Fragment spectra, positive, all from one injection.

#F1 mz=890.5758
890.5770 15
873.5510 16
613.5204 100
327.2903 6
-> C46H85NO13P+; most likely C46H81O13P as [M+NH4]+. No structure assigned. RT 5.5 min.
Peak formulas, by exact mass: 327.2903: C20H39O3+; 613.5204: C40H69O4+; 873.5510: C46H82O13P+ (NH3 lost); 890.5770: precursor

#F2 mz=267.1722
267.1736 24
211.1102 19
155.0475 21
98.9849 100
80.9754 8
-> Best structure, with high confidence: Tributyl phosphate, CCCCOP(=O)(OCCCC)OCCCC (C12H27O4P, [M+H]+). Class: Organic phosphoric acids and derivatives. RT 1.0 min.
Structure candidates for C12H27O4P [M+H]+, most likely first: Tributyl phosphate, CCCCOP(=O)(OCCCC)OCCCC (92%); not listed (8%)
Peak formulas, by exact mass: 98.9849: H4O4P+; 155.0475: C4H12O4P+; 211.1102: C8H20O4P+ (piece *OP(=O)(OCCCC)OCCCC); 267.1736: precursor

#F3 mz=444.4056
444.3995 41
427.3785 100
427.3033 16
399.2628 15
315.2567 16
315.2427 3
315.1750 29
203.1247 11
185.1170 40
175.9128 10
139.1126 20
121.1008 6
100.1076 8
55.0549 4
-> C26H54NO4+; most likely C26H50O4 as [M+NH4]+. No structure assigned. Class: Fatty Acyls. RT 5.6 min.
Structure candidates for C26H50O4 [M+NH4]+, most likely first: Dioctyl sebacate, CCCCCCCCOC(=O)CCCCCCCCC(=O)OCCCCCCCC (30%); bis(6-methylheptyl) decanedioate, CC(C)CCCCCOC(=O)CCCCCCCCC(=O)OCCCCCC(C)C (7%); not listed (63%)
Peak formulas, by exact mass: 55.0549: C4H7+; 121.1008: C9H13+; 139.1126: C9H15O+; 185.1170: C10H17O3+; 427.3785: C26H51O4+ (NH3 lost)

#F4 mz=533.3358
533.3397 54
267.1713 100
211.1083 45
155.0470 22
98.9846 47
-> The ion is C24H55O8P2+. Class: Organic phosphoric acids and derivatives. RT 1.1 min.
Peak formulas, by exact mass: 98.9846: H4O4P+; 155.0470: C4H12O4P+; 211.1083: C8H20O4P+; 267.1713: C12H28O4P+; 533.3397: precursor

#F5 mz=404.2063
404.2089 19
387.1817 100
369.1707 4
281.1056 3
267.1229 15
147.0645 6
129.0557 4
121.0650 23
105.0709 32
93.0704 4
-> C22H30NO6+; most likely C22H26O6 as [M+NH4]+. No structure assigned. RT 0.6 min.
Structure candidates for C22H26O6 [M+NH4]+, most likely first: Cc1ccc(C2OC3COC(c4ccc(C)cc4)OC3C(C(O)CO)O2)cc1 (47%); Cc1cccc(C2OC3COC(c4cccc(C)c4)OC3C(C(O)CO)O2)c1 (6%); Cc1ccccc1C1OC2COC(c3ccccc3C)OC2C(C(O)CO)O1 (5%); Cc1ccc(C2OCC(C3OC(c4ccc(C)cc4)OC3C(O)CO)O2)cc1 (4%); not listed (38%)
Peak formulas, by exact mass: 93.0704: C7H9+; 105.0709: C8H9+; 121.0650: C8H9O+; 129.0557: C6H9O3+; 147.0645: C6H11O4+; 267.1229: C14H19O5+; 369.1707: C22H25O5+ (H2O + NH3 lost); 387.1817: C22H27O6+ (NH3 lost); 404.2089: precursor

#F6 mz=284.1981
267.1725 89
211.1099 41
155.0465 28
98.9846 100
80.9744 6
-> Best structure, with high confidence: Tributyl phosphate, CCCCOP(=O)(OCCCC)OCCCC (C12H27O4P, [M+NH4]+). RT 1.1 min.
Structure candidates for C12H27O4P [M+NH4]+, most likely first: Tributyl phosphate, CCCCOP(=O)(OCCCC)OCCCC (96%); not listed (4%)
Peak formulas, by exact mass: 80.9744: H2O3P+; 98.9846: H4O4P+; 155.0465: C4H12O4P+; 211.1099: C8H20O4P+ (piece *OP(=O)(OCCCC)OCCCC); 267.1725: C12H28O4P+ (NH3 lost)

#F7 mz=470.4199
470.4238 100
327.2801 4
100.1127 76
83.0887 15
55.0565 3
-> The ion is C28H56NO4+. Class: Carboxylic acids and derivatives. RT 3.4 min.
Peak formulas, by exact mass: 100.1127: C6H14N+; 470.4238: precursor

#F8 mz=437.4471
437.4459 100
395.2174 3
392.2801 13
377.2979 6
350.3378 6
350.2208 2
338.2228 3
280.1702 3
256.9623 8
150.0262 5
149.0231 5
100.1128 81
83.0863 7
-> C28H57N2O+; most likely C28H56N2O as [M+H]+. No structure assigned. RT 4.5 min.
Peak formulas, by exact mass: 83.0863: C6H11+; 100.1128: C6H14N+; 437.4459: precursor

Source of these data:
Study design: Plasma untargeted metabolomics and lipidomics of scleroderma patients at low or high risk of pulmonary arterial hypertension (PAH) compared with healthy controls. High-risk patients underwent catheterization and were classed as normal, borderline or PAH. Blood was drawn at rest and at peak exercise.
Sample: run type: standard; material: lipid standards; method: reversed-phase LC-MS, positive mode, QTOF
Title: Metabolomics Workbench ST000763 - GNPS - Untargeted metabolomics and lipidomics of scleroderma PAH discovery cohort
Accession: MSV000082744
